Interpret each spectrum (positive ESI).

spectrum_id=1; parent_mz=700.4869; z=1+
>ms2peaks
57.0704|56 <C4H9+>
71.0859|60 <C5H11+>
87.0442|90 <C4H7O2+>
89.0598|263 <C4H9O2+>
103.0390|177 <C4H7O3+>
133.0860|127
177.1123|44 <C8H17O4+>
255.2319|999 <C16H31O2+>
256.2352|59
Call: Ion C34H70NO13+, likely [M+NH4]+ of C34H66O13; structure open. RT = 7.3 min.
Ranked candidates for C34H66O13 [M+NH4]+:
- CCCCCCCCCCCCCC(=O)OCCOCCOCCOCCOCCOCCOCCOCCOCCOCC(=O)O (in silico) (0.15)
- other (0.85)

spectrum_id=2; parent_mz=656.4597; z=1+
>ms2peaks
57.0704|55 <C4H9+>
59.0496|51 <C3H7O+>
71.0858|63 <C5H11+>
87.0442|96 <C4H7O2+>
89.0598|259 <C4H9O2+>
103.0390|158 <C4H7O3+>
133.0861|125
177.1124|46 <C8H17O4+>
255.2319|999 <C16H31O2+>
256.2353|74
Call: Ion C32H66NO12+, likely [M+NH4]+ of C32H62O12; structure open. Class: Carboxylic acids and derivatives. RT = 7.3 min.
Ranked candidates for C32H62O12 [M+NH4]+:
- CCCCCCCCCCCCCC(=O)OCCOCCOCCOCCOCCOCCOCCOCCOCC(=O)O (in silico) (0.22)
- other (0.78)

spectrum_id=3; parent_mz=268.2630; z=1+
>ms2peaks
57.0704|429 <C4H9+>
69.0702|654 <C5H9+>
81.0700|385 <C6H9+>
83.0857|800 <C6H11+>
95.0855|418 <C7H11+>
97.1012|718 <C7H13+>
135.1168|355 <C10H15+>
233.2264|525 <C17H29+ (H2O + NH3 lost)>
251.2368|442 <C17H31O+ (NH3 lost)>
268.2632|999 <precursor>
Call: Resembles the [M+H]+ spectrum of FA 18:1 amide (m/z 282.2791); the precursor differs by -CH2. Likely C17H33NO, observed as [M+H]+. Suggests one CH2 fewer (demethylated form or lower homolog). RT = 7.4 min

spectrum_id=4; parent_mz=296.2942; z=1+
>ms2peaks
57.0704|409 <C4H9+>
69.0702|582 <C5H9+>
81.0700|462 <C6H9+>
83.0857|735 <C6H11+>
95.0856|465 <C7H11+>
97.1013|714 <C7H13+>
121.1012|365 <C9H13+>
135.1168|368 <C10H15+>
261.2572|380 <C19H33+ (H2O + NH3 lost)>
296.2943|999 <precursor>
Call: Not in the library, but it fragments like FA 22:1 amide offset by -42.0470 = -C3H6. So [M+H]+ of C19H37NO. Reads as C3H6 fewer (shorter chain). RT = 8.1 min

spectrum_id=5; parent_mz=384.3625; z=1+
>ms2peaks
81.0701|9 <C6H9+>
82.0653|15 <C5H8N+>
95.0854|9 <C7H11+>
96.0808|122 <C6H10N+>
108.0808|159 <C7H10N+>
109.1014|7 <C8H13+>
122.0965|15 <C8H12N+>
384.3629|999 <precursor>
Call: Ion C27H46N+, likely [M+H]+ of C27H45N; structure open. Class: Steroids and steroid derivatives. RT = 8.2 min.
Ranked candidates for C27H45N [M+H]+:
- CC(C)CCCC(C)C1CCC2C3CCC4=CC(=N)CCC4(C)C3CCC12C (in silico) (0.17)
- other (0.83)

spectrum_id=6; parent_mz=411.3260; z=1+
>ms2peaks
69.0702|392 <C5H9+>
83.0856|129 <C6H11+>
95.0858|103 <C7H11+>
107.0851|103 <C8H11+>
109.1010|97 <C8H13+>
173.0961|533 <C12H13O+>
175.1118|212 <C12H15O+>
191.1066|999 <C12H15O2+>
393.3139|295 <C28H41O+ (H2O lost)>
411.3228|357 <precursor>
Call: The ion is C28H43O2+. RT = 8.2 min.
Ranked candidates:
- Ergosterol peroxide, CC(C)C(C)C=CC(C)C1CCC2C1(C)CCC1C23C=CC2(CC(O)CCC12C)OO3 as [M+H-H2O]+ (0.26)
- C=C(CCC(C)C1CCC2C3=C(CCC21C)C1(C)CCC(O)CC1=CC3=O)C(C)C as [M+H]+ (in silico) (0.12)
- other (0.62)

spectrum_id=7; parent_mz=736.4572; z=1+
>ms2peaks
76.0218|420 <C2H6NS+>
89.0598|210
130.0499|97 <C5H8NO3+>
133.0861|100
144.0115|114 <C5H6NO2S+>
162.0221|570 <C5H8NO3S+>
165.0912|780 <C10H13O2+>
179.0486|963
233.0592|257
308.0905|999
Call: The ion is C39H66N3O8S+. RT = 8.2 min

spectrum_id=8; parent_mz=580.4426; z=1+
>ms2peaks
59.0496|108 <C3H7O+>
81.0702|72 <C6H9+>
89.0598|84 <C4H9O2+>
95.0856|89 <C7H11+>
103.0392|69 <C4H7O3+>
142.9388|97
311.2939|999 <C20H39O2+>
312.2974|77
519.3666|77
520.3720|57
Call: Ion C30H62NO9+, likely [M+NH4]+ of C30H58O9; structure open. RT = 8.6 min.
Ranked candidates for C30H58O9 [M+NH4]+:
- CCCCCCCCCCCCCCCCCC(=O)OCCOCCOCCOCCOCCOCC(=O)O (0.12)
- other (0.88)

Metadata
Organism or sample type: Homo sapiens
Mass spectrometer: Q Exactive
Study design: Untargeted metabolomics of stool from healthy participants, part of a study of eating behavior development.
Clinical group: healthy
Method: C18 RP-UHPLC, Q Exactive, positive mode
Extract: ethanol-water (9:1)
Material: stool
Title: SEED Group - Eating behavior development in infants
